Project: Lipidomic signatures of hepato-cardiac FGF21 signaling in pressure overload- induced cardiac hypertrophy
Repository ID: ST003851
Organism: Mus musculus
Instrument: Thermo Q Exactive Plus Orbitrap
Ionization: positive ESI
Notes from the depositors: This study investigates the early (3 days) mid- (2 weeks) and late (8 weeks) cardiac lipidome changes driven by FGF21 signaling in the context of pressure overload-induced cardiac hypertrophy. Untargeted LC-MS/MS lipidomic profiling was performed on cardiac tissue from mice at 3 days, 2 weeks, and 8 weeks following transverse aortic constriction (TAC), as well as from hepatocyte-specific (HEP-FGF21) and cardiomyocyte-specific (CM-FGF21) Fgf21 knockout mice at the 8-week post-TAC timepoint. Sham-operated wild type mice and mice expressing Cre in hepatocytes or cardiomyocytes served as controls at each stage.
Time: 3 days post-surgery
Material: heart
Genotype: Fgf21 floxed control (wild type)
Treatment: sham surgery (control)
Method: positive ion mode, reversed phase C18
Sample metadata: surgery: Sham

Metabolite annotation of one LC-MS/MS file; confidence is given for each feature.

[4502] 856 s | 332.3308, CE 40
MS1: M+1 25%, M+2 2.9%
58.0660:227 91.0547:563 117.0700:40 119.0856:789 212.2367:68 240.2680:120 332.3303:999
Best ion formula, uncertain: C23H42N+.
Candidates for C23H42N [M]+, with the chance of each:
- dodecyl-[(4-ethylphenyl)methyl]-dimethylazanium, CCCCCCCCCCCC[N+](C)(C)Cc1ccc(CC)cc1: 0.27
- Benzyl-dimethyl-tetradecylammonium, CCCCCCCCCCCCCC[N+](C)(C)Cc1ccccc1: 0.08
- dodecyl-dimethyl-(1-phenylpropan-2-yl)azanium, CCCCCCCCCCCC[N+](C)(C)C(C)Cc1ccccc1: 0.06
- none of these: 0.59
Annotated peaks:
- 332.3303: C23H42N+ precursor
- 240.2680: C16H34N+ (C7H8 lost)
- 212.2367: C14H30N+
- 119.0856: C9H11+
- 117.0700: C9H9+
- 91.0547: C7H7+
- 58.0660: C3H8N+

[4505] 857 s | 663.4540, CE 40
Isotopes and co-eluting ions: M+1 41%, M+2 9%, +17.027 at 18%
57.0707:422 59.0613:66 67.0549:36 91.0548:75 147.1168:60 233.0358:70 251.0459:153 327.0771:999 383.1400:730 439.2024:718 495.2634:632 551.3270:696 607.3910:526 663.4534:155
Unknown.

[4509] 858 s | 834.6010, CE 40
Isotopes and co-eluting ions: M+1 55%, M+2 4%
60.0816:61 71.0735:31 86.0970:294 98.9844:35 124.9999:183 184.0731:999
Fragments are those of a phosphatidylcholine. Mass fits PC 40:6, C48H84NO8P, as [M+H]+.
Annotated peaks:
- 184.0731: C5H15NO4P+
- 124.9999: C2H6O4P+
- 86.0970: C5H12N+
- 60.0816: C3H10N+

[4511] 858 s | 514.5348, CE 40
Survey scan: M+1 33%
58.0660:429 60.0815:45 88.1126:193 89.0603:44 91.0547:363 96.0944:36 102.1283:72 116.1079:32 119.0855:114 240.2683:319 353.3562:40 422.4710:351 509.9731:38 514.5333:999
C36H68N+; most likely C36H68N as [M]+. No structure assigned.
Candidates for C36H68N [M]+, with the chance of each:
- benzyl-methyl-di(tetradecyl)azanium, CCCCCCCCCCCCCC[N+](C)(CCCCCCCCCCCCCC)Cc1ccccc1: 0.30
- CCCCCCCCCCCCCCCCCCCCCCCCCCC[N+](C)(C)Cc1ccccc1 (in silico): 0.04
- CCCCCCCCCCCCCCC[N+](C)(CCCCCCCCCCCCC)Cc1ccccc1 (in silico): 0.04
- none of these: 0.62
Annotated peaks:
- 514.5333: C36H68N+ precursor
- 422.4710: C29H60N+ (C7H8 lost)
- 240.2683: C16H34N+
- 119.0855: C9H11+
- 102.1283: C6H16N+
- 91.0547: C7H7+
- 88.1126: C5H14N+
- 60.0815: C3H10N+
- 58.0660: C3H8N+

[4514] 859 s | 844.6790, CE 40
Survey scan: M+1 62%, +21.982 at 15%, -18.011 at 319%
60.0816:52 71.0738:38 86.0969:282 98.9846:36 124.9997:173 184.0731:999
PC 40:1, C48H94NO8P, [M+H]+; phosphatidylcholine by its class-specific fragments.
Annotated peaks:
- 184.0731: C5H15NO4P+
- 124.9997: C2H6O4P+
- 86.0969: C5H12N+
- 60.0816: C3H10N+

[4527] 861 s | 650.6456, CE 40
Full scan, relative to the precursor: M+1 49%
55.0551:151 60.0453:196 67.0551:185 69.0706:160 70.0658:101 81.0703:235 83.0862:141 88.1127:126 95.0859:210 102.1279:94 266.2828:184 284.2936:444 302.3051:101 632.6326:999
Lipid Cer 42:1;O2 (C42H83NO3, [M+H]+); chains and positions are not fixed.
Annotated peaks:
- 632.6326: C42H82NO2+ (H2O lost)
- 302.3051: C18H40NO2+
- 102.1279: C6H16N+
- 95.0859: C7H11+
- 88.1127: C5H14N+
- 83.0862: C6H11+
- 81.0703: C6H9+
- 70.0658: C4H8N+
- 69.0706: C5H9+
- 67.0551: C5H7+
- 60.0453: C2H6NO+
- 55.0551: C4H7+

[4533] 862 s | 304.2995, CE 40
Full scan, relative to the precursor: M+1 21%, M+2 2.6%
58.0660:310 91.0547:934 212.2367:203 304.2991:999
[M]+ of C21H38N: Benzododecinium, CCCCCCCCCCCC[N+](C)(C)Cc1ccccc1, or an isomer much like it. Class: Benzene and substituted derivatives.
Candidates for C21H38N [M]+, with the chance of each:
- Benzododecinium, CCCCCCCCCCCC[N+](C)(C)Cc1ccccc1: 0.97
- none of these: 0.03
Annotated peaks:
- 304.2991: C21H38N+ precursor
- 212.2367: C14H30N+ (C7H8 lost)
- 91.0547: C7H7+
- 58.0660: C3H8N+

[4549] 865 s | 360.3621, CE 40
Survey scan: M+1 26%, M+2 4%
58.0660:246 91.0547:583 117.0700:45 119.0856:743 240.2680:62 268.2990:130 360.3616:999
C25H46N+; most likely C25H46N as [M]+. No structure assigned. Class: Benzene and substituted derivatives.
Candidates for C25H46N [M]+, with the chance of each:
- (4-ethylphenyl)methyl-dimethyl-tetradecylazanium, CCCCCCCCCCCCCC[N+](C)(C)Cc1ccc(CC)cc1: 0.49
- Cetalkonium, CCCCCCCCCCCCCCCC[N+](C)(C)Cc1ccccc1: 0.13
- none of these: 0.38
Annotated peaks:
- 360.3616: C25H46N+ precursor
- 268.2990: C18H38N+ (C7H8 lost)
- 240.2680: C16H34N+
- 119.0856: C9H11+
- 117.0700: C9H9+
- 91.0547: C7H7+
- 58.0660: C3H8N+

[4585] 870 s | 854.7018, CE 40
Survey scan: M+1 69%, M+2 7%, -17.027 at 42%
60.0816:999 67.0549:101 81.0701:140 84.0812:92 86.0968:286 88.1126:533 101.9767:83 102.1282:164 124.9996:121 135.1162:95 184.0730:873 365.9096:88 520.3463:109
Level 3: PC O-42:3 | C50H96NO7P | [M+H]+.
Annotated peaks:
- 184.0730: C5H15NO4P+
- 124.9996: C2H6O4P+
- 102.1282: C6H16N+
- 88.1126: C5H14N+
- 86.0968: C5H12N+
- 84.0812: C5H10N+
- 81.0701: C6H9+
- 67.0549: C5H7+
- 60.0816: C3H10N+

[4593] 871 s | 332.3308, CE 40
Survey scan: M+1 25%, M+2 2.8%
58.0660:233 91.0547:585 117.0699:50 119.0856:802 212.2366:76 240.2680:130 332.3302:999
Best ion formula, uncertain: C23H42N+.
Candidates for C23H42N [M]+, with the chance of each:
- dodecyl-[(4-ethylphenyl)methyl]-dimethylazanium, CCCCCCCCCCCC[N+](C)(C)Cc1ccc(CC)cc1: 0.27
- Benzyl-dimethyl-tetradecylammonium, CCCCCCCCCCCCCC[N+](C)(C)Cc1ccccc1: 0.08
- dodecyl-dimethyl-(1-phenylpropan-2-yl)azanium, CCCCCCCCCCCC[N+](C)(C)C(C)Cc1ccccc1: 0.06
- none of these: 0.59
Annotated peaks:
- 332.3302: C23H42N+ precursor
- 240.2680: C16H34N+ (C7H8 lost)
- 212.2366: C14H30N+
- 119.0856: C9H11+
- 117.0699: C9H9+
- 91.0547: C7H7+
- 58.0660: C3H8N+

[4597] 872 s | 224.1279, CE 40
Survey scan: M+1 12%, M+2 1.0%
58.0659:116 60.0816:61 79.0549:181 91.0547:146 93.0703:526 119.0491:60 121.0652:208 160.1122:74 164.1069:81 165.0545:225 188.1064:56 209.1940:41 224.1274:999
Composition C12H18NO3+; not identified further.
Annotated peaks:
- 224.1274: C12H18NO3+ precursor
- 188.1064: C12H14NO+ (2 H2O lost)
- 165.0545: C9H9O3+ (C3H9N lost)
- 164.1069: C10H14NO+ (C2H4O2 lost)
- 160.1122: C11H14N+ (CH2O2 + H2O lost)
- 121.0652: C8H9O+
- 119.0491: C8H7O+
- 93.0703: C7H9+
- 91.0547: C7H7+
- 79.0549: C6H7+
- 60.0816: C3H10N+
- 58.0659: C3H8N+

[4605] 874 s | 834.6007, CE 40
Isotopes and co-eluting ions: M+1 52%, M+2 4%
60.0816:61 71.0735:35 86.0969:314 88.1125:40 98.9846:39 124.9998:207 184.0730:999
PC 40:6, C48H84NO8P, [M+H]+; phosphatidylcholine by its class-specific fragments.
Annotated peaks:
- 184.0730: C5H15NO4P+
- 124.9998: C2H6O4P+
- 86.0969: C5H12N+
- 60.0816: C3H10N+

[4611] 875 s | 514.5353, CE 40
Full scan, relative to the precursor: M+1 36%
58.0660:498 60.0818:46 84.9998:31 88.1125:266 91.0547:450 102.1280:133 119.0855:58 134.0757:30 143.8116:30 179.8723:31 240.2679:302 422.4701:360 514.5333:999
C36H68N+; most likely C36H68N as [M]+. No structure assigned. Class: Benzene and substituted derivatives.
Candidates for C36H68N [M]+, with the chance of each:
- benzyl-methyl-di(tetradecyl)azanium, CCCCCCCCCCCCCC[N+](C)(CCCCCCCCCCCCCC)Cc1ccccc1: 0.30
- CCCCCCCCCCCCCCCCCCCCCCCCCCC[N+](C)(C)Cc1ccccc1 (in silico): 0.04
- CCCCCCCCCCCCCCC[N+](C)(CCCCCCCCCCCCC)Cc1ccccc1 (in silico): 0.04
- none of these: 0.62
Annotated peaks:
- 514.5333: C36H68N+ precursor
- 240.2679: C16H34N+
- 119.0855: C9H11+
- 102.1280: C6H16N+
- 91.0547: C7H7+
- 88.1125: C5H14N+
- 60.0818: C3H10N+
- 58.0660: C3H8N+

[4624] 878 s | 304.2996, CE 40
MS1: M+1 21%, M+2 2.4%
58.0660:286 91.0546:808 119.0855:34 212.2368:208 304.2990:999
[M]+ of C21H38N: Benzododecinium, CCCCCCCCCCCC[N+](C)(C)Cc1ccccc1, or an isomer much like it. Class: Benzene and substituted derivatives.
Candidates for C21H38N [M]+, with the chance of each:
- Benzododecinium, CCCCCCCCCCCC[N+](C)(C)Cc1ccccc1: 0.97
- none of these: 0.03
Annotated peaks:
- 304.2990: C21H38N+ precursor
- 212.2368: C14H30N+ (C7H8 lost)
- 119.0855: C9H11+
- 91.0546: C7H7+
- 58.0660: C3H8N+

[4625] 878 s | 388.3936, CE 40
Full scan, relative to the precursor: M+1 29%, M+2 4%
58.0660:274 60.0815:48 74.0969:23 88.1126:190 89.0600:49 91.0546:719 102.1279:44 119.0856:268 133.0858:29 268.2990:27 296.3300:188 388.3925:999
Composition C27H50N+; not identified further.
Annotated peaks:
- 388.3925: C27H50N+ precursor
- 119.0856: C9H11+
- 102.1279: C6H16N+
- 91.0546: C7H7+
- 88.1126: C5H14N+
- 60.0815: C3H10N+
- 58.0660: C3H8N+

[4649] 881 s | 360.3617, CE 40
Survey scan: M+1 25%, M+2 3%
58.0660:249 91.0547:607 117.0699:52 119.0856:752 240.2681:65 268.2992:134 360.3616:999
Composition C25H46N+; not identified further. Class: Benzene and substituted derivatives.
Annotated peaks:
- 360.3616: C25H46N+ precursor
- 268.2992: C18H38N+ (C7H8 lost)
- 240.2681: C16H34N+
- 119.0856: C9H11+
- 117.0699: C9H9+
- 91.0547: C7H7+
- 58.0660: C3H8N+

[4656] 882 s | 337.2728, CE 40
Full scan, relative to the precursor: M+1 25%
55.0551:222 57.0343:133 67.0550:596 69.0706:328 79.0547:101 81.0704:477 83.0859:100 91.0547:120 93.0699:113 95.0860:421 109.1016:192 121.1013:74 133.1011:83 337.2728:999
Lipid MG 18:2 (C21H38O4, [M+H-H2O]+); chains and positions are not fixed.
Annotated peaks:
- 337.2728: C21H37O3+ precursor
- 133.1011: C10H13+
- 121.1013: C9H13+
- 109.1016: C8H13+
- 95.0860: C7H11+
- 93.0699: C7H9+
- 91.0547: C7H7+
- 83.0859: C6H11+
- 81.0704: C6H9+
- 79.0547: C6H7+
- 69.0706: C5H9+
- 67.0550: C5H7+
- 57.0343: C3H5O+
- 55.0551: C4H7+

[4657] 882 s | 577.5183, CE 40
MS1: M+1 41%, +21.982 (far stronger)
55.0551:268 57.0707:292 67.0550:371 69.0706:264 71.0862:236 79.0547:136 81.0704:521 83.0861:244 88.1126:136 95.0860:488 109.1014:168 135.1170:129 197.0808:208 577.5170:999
Composition C37H69O4+; not identified further. Class: Glycerolipids.
Annotated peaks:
- 577.5170: C37H69O4+ precursor
- 197.0808: C10H13O4+
- 135.1170: C10H15+
- 109.1014: C8H13+
- 95.0860: C7H11+
- 83.0861: C6H11+
- 81.0704: C6H9+
- 79.0547: C6H7+
- 71.0862: C5H11+
- 69.0706: C5H9+
- 67.0550: C5H7+
- 57.0707: C4H9+
- 55.0551: C4H7+

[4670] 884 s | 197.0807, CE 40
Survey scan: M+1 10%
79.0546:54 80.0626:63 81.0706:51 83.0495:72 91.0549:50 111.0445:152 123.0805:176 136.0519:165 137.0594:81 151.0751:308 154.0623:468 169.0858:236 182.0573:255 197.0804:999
Composition C10H13O4+; not identified further.
Annotated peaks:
- 197.0804: C10H13O4+ precursor
- 182.0573: C9H10O4+•
- 169.0858: C9H13O3+ (CO lost)
- 154.0623: C8H10O3+•
- 151.0751: C9H11O2+ (CH2O2 lost)
- 137.0594: C8H9O2+ (C2H4O2 lost)
- 136.0519: C8H8O2+•
- 123.0805: C8H11O+ (C2H2O3 lost)
- 111.0445: C6H7O2+ (C4H6O2 lost)
- 91.0549: C7H7+
- 83.0495: C5H7O+
- 81.0706: C6H9+
- 79.0546: C6H7+

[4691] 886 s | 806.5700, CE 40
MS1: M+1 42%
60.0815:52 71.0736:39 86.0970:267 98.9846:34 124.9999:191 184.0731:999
[M+H]+ of PC 38:6, C46H80NO8P (rule-based lipid annotation). Only the total of carbons and double bonds is known.
Annotated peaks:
- 184.0731: C5H15NO4P+
- 124.9999: C2H6O4P+
- 86.0970: C5H12N+
- 60.0815: C3H10N+
